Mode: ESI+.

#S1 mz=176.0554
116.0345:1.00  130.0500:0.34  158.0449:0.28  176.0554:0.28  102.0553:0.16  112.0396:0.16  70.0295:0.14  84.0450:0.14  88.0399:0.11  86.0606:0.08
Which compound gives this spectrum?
Ion formula C6H10NO5+; adduct and structure open. Class: Carboxylic acids and derivatives. (p = 1.00). RT 6.8 min.
Peak formulas, by exact mass: 70.0295: C3H4NO+; 84.0450: C4H6NO+; 86.0606: C4H8NO+; 88.0399: C3H6NO2+; 102.0553: C4H8NO2+; 112.0396: C5H6NO2+; 116.0345: C4H6NO3+; 130.0500: C5H8NO3+; 158.0449: C6H8NO4+; 176.0554: C6H10NO5+ precursor

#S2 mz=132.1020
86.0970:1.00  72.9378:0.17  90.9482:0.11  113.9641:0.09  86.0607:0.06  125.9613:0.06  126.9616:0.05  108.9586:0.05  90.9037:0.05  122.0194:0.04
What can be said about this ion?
Ion C6H14NO2+, likely [M+H]+ of C6H13NO2; structure open. (p = 0.97). RT 6.8 min.
Ranked candidates for C6H13NO2 [M+H]+: Leucine, CC(C)CC(N)C(=O)O: 0.33; Isoleucine, CCC(C)C(N)C(=O)O: 0.06; other: 0.61
Peak formulas, by exact mass: 86.0607: C4H8NO+; 86.0970: C5H12N+

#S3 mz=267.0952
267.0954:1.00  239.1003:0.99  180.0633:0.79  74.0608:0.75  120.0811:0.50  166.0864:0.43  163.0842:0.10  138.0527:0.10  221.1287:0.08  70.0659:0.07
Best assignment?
Ion C10H16N2NaO5+, likely [M+Na]+ of C10H16N2O5; structure open. This ion alone may not settle the call. (p = 0.91). RT 6.9 min.
Peak formulas, by exact mass: 70.0659: C4H8N+; 74.0608: C3H8NO+; 120.0811: C8H10N+; 138.0527: C5H9NNaO2+; 163.0842: C7H12N2NaO+; 166.0864: C9H12NO2+; 180.0633: C7H11NNaO3+; 239.1003: C9H16N2NaO4+; 267.0954: C10H16N2NaO5+ precursor

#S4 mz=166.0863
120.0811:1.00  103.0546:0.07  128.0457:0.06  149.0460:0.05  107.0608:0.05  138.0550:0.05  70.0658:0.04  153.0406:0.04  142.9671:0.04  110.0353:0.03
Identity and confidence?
Ion formula C9H12NO2+; adduct and structure open. (p = 1.00) May be an in-source fragment of S3. RT 6.9 min.
Peak formulas, by exact mass: 103.0546: C8H7+; 120.0811: C8H10N+; 138.0550: C7H8NO2+

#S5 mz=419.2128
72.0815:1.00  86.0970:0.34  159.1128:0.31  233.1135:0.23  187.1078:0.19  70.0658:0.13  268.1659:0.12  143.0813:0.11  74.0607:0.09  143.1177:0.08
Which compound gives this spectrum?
Ion C17H31N4O8+, likely [M+H]+ of C17H30N4O8; structure open. (p = 0.98). RT 6.9 min.
Peak formulas, by exact mass: 70.0658: C4H8N+; 72.0815: C4H10N+; 74.0607: C3H8NO+; 86.0970: C5H12N+; 143.0813: C6H11N2O2+; 143.1177: C7H15N2O+; 159.1128: C7H15N2O2+; 187.1078: C8H15N2O3+; 233.1135: C9H17N2O5+; 268.1659: C13H22N3O3+

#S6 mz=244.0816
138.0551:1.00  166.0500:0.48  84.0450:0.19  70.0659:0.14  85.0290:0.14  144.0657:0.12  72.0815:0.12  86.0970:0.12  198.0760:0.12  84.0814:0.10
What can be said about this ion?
Ion formula C10H14NO6+; adduct and structure open. (p = 0.99). RT 7.0 min.
Peak formulas, by exact mass: 70.0659: C4H8N+; 72.0815: C4H10N+; 84.0450: C4H6NO+; 84.0814: C5H10N+; 85.0290: C4H5O2+; 138.0551: C7H8NO2+; 144.0657: C6H10NO3+; 166.0500: C8H8NO3+; 198.0760: C9H12NO4+

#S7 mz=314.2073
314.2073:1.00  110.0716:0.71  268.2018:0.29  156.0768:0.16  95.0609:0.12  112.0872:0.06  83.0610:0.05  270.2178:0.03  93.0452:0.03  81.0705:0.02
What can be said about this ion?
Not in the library, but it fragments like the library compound (CCCCCCCCC(=O)NC(Cc1c[nH]cn1)C(=O)O) offset by +18.0106 = +H2O. That gives C15H28N3O4+. Most simply water added: a hydrated form, or a less dehydrated ion of the same compound, position undetermined. RT 7.0 min.
Peak formulas, by exact mass: 81.0705: C6H9+; 83.0610: C4H7N2+; 93.0452: C5H5N2+; 95.0609: C5H7N2+; 110.0716: C5H8N3+; 112.0872: C5H10N3+; 156.0768: C6H10N3O2+; 268.2018: C14H26N3O2+; 270.2178: C14H28N3O2+; 314.2073: C15H28N3O4+ precursor

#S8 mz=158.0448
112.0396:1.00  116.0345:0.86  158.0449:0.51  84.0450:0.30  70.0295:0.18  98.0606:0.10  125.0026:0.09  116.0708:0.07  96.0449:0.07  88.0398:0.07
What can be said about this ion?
Ion formula C6H8NO4+; adduct and structure open. (p = 0.99). RT 7.1 min.
Ranked candidates: 3-hydroxy-2-(2-oxopropanoylamino)propanoic acid, CC(=O)C(=O)NC(CO)C(=O)O as [M+H-H2O]+: 0.08; 2-(ethynylamino)butanedioic acid, C#CNC(CC(=O)O)C(=O)O as [M+H]+: 0.08; Clavam-2-carboxylate, O=C(O)C1CN2C(=O)CC2O1 as [M+H]+: 0.04; other: 0.80
Peak formulas, by exact mass: 70.0295: C3H4NO+; 84.0450: C4H6NO+; 88.0398: C3H6NO2+; 96.0449: C5H6NO+; 112.0396: C5H6NO2+; 116.0345: C4H6NO3+; 158.0449: C6H8NO4+ precursor

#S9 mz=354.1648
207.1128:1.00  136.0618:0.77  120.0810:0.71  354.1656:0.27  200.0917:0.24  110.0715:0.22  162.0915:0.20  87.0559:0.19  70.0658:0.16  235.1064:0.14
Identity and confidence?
Ion C16H24N3O6+, likely [M+H]+ of C16H23N3O6; structure open. (p = 0.94). RT 7.1 min.
Ranked candidates for C16H23N3O6 [M+H]+: Ser-Phe-Thr, CC(O)C(NC(=O)C(Cc1ccccc1)NC(=O)C(N)CO)C(=O)O: 0.53; Phe-Ser-Thr, CC(O)C(NC(=O)C(CO)NC(=O)C(N)Cc1ccccc1)C(=O)O: 0.04; other: 0.43
Peak formulas, by exact mass: 70.0658: C4H8N+; 87.0559: C3H7N2O+; 110.0715: C5H8N3+; 120.0810: C8H10N+; 162.0915: C10H12NO+; 200.0917: C9H14NO4+; 207.1128: C11H15N2O2+; 354.1656: C16H24N3O6+ precursor

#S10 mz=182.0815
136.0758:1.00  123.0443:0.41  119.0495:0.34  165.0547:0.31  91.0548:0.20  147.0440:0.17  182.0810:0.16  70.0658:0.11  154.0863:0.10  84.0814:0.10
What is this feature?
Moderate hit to Tyrosine, NC(Cc1ccc(O)cc1)C(=O)O; C9H11NO3 as [M+H]+. The formula is firmer than the structure. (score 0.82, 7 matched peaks). RT 7.2 min.
Peak formulas, by exact mass: 91.0548: C7H7+; 119.0495: C8H7O+; 123.0443: C7H7O2+; 136.0758: C8H10NO+; 147.0440: C9H7O2+; 165.0547: C9H9O3+; 182.0810: C9H12NO3+ precursor

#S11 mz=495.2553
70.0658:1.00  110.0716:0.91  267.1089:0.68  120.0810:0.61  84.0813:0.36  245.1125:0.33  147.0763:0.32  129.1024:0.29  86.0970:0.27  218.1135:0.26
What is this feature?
Ion C22H35N6O7+, likely [M+H]+ of C22H34N6O7; structure open. Class: Polypeptides. (p = 0.97). RT 7.3 min.
Peak formulas, by exact mass: 70.0658: C4H8N+; 84.0813: C5H10N+; 86.0970: C5H12N+; 110.0716: C5H8N3+; 120.0810: C8H10N+; 129.1024: C6H13N2O+; 147.0763: C5H11N2O3+; 218.1135: C8H16N3O4+; 245.1125: C8H15N5O4+•; 267.1089: C11H15N4O4+

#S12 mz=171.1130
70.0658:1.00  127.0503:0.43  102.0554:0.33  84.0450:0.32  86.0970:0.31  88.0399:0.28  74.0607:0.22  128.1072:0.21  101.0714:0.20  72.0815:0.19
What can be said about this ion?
Ion formula C8H15N2O2+; adduct and structure open. (p = 0.99). RT 7.3 min.
Peak formulas, by exact mass: 70.0658: C4H8N+; 72.0815: C4H10N+; 74.0607: C3H8NO+; 84.0450: C4H6NO+; 86.0970: C5H12N+; 88.0399: C3H6NO2+; 101.0714: C4H9N2O+; 102.0554: C4H8NO2+; 127.0503: C5H7N2O2+; 128.1072: C7H14NO+

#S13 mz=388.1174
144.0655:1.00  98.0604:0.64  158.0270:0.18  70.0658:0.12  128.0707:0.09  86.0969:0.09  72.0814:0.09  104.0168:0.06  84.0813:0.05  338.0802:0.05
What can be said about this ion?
Ion C15H22N3O7S+, likely [M+H]+ of C15H21N3O7S; structure open. (p = 0.99). RT 7.5 min.
Peak formulas, by exact mass: 70.0658: C4H8N+; 72.0814: C4H10N+; 84.0813: C5H10N+; 86.0969: C5H12N+; 98.0604: C5H8NO+; 104.0168: C3H6NOS+; 128.0707: C6H10NO2+; 144.0655: C6H10NO3+; 158.0270: C6H8NO2S+; 338.0802: C14H16N3O5S+

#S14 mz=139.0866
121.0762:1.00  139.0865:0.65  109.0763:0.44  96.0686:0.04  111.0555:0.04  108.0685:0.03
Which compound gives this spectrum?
Ion C7H11N2O+, likely [M+H]+ of C7H10N2O; structure open. (p = 0.93). RT 7.5 min.
Ranked candidates for C7H10N2O [M+H]+: 2-(3-methylpyrazin-2-yl)ethanol, Cc1nccnc1CCO: 0.30; 2-(6-methylpyrazin-2-yl)ethanol, Cc1cncc(CCO)n1: 0.21; 2-(5-methylpyrazin-2-yl)ethanol, Cc1cnc(CCO)cn1: 0.05; 3-(2-methyl-1H-imidazol-5-yl)prop-2-en-1-ol, Cc1ncc(C=CCO)[nH]1: 0.03; other: 0.41
Peak formulas, by exact mass: 109.0763: C6H9N2+; 121.0762: C7H9N2+; 139.0865: C7H11N2O+ precursor

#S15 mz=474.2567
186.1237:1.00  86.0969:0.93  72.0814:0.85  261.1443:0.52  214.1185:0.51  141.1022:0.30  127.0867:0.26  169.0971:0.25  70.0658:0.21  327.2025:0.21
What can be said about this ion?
Ion C20H36N5O8+, likely [M+H]+ of C20H35N5O8; structure open. Class: Polypeptides. (p = 0.97). RT 7.6 min.
Peak formulas, by exact mass: 70.0658: C4H8N+; 72.0814: C4H10N+; 86.0969: C5H12N+; 127.0867: C6H11N2O+; 141.1022: C7H13N2O+; 169.0971: C8H13N2O2+; 186.1237: C8H16N3O2+; 214.1185: C9H16N3O3+; 261.1443: C11H21N2O5+

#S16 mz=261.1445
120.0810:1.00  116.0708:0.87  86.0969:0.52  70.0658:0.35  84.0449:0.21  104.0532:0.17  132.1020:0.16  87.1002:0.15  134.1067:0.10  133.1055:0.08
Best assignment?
Ion formula C11H21N2O5+; adduct and structure open. (p = 0.98). RT 7.7 min.
Peak formulas, by exact mass: 70.0658: C4H8N+; 84.0449: C4H6NO+; 86.0969: C5H12N+; 116.0708: C5H10NO2+; 120.0810: C8H10N+; 132.1020: C6H14NO2+

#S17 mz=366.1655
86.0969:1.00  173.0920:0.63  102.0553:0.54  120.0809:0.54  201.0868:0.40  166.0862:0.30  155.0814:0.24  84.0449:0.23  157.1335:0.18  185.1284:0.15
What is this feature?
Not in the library, but it fragments like Glu-Val-Phe (CC(C)C(NC(=O)C(N)CCC(=O)O)C(=O)NC(Cc1ccccc1)C(=O)O) offset by -28.0313 = -C2H4. Formula C17H23N3O6, [M+H]+. Treat the relationship as a lead only. RT 7.7 min.
Peak formulas, by exact mass: 84.0449: C4H6NO+; 86.0969: C5H12N+; 102.0553: C4H8NO2+; 120.0809: C8H10N+; 155.0814: C7H11N2O2+; 157.1335: C8H17N2O+; 166.0862: C9H12NO2+; 173.0920: C7H13N2O3+; 201.0868: C8H13N2O4+

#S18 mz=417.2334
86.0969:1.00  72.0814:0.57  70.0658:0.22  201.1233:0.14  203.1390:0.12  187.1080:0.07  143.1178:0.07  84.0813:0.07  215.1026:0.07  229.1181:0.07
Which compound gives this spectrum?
Ion C18H33N4O7+, likely [M+H]+ of C18H32N4O7; structure open. Class: Polypeptides. (p = 0.97). RT 7.7 min.
Peak formulas, by exact mass: 70.0658: C4H8N+; 72.0814: C4H10N+; 84.0813: C5H10N+; 86.0969: C5H12N+; 143.1178: C7H15N2O+; 187.1080: C8H15N2O3+; 201.1233: C9H17N2O3+; 203.1390: C9H19N2O3+; 215.1026: C9H15N2O4+; 229.1181: C10H17N2O4+

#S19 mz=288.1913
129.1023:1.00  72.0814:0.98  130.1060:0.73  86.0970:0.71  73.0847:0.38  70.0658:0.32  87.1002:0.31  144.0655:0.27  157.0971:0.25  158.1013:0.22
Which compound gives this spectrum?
Ion C13H26N3O4+, likely [M+H]+ of C13H25N3O4; structure open. (p = 0.91). RT 7.7 min.
Ranked candidates for C13H25N3O4 [M+H]+: Gly-Ile-Val, CCC(C)C(NC(=O)CN)C(=O)NC(C(=O)O)C(C)C: 0.07; Gly-Val-Ile, CCC(C)C(NC(=O)C(NC(=O)CN)C(C)C)C(=O)O: 0.06; other: 0.87
Peak formulas, by exact mass: 70.0658: C4H8N+; 72.0814: C4H10N+; 86.0970: C5H12N+; 129.1023: C6H13N2O+; 144.0655: C6H10NO3+; 157.0971: C7H13N2O2+

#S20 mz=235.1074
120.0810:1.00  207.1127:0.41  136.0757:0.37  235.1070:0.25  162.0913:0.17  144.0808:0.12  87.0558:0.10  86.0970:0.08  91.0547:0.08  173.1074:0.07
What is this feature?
Ion formula C12H15N2O3+; adduct and structure open. (p = 1.00). RT 7.9 min.
Peak formulas, by exact mass: 87.0558: C3H7N2O+; 91.0547: C7H7+; 120.0810: C8H10N+; 136.0757: C8H10NO+; 144.0808: C10H10N+; 162.0913: C10H12NO+; 173.1074: C11H13N2+; 207.1127: C11H15N2O2+; 235.1070: C12H15N2O3+ precursor

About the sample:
Sample origin: Streptomyces clavuligerus
Study design: Streptomyces clavuligerus wild type and strains overexpressing frr, rpsL or rpsL variants (K88E, L90K, R94G) were grown on solid media and extracted with methanol or ethyl acetate. Untargeted LC-MS/MS and molecular networking were used to find specialized metabolites, including ones from silent gene clusters.
This injection: strain: ATCC 27064
Title: Streptomyces clavuligerus Lab
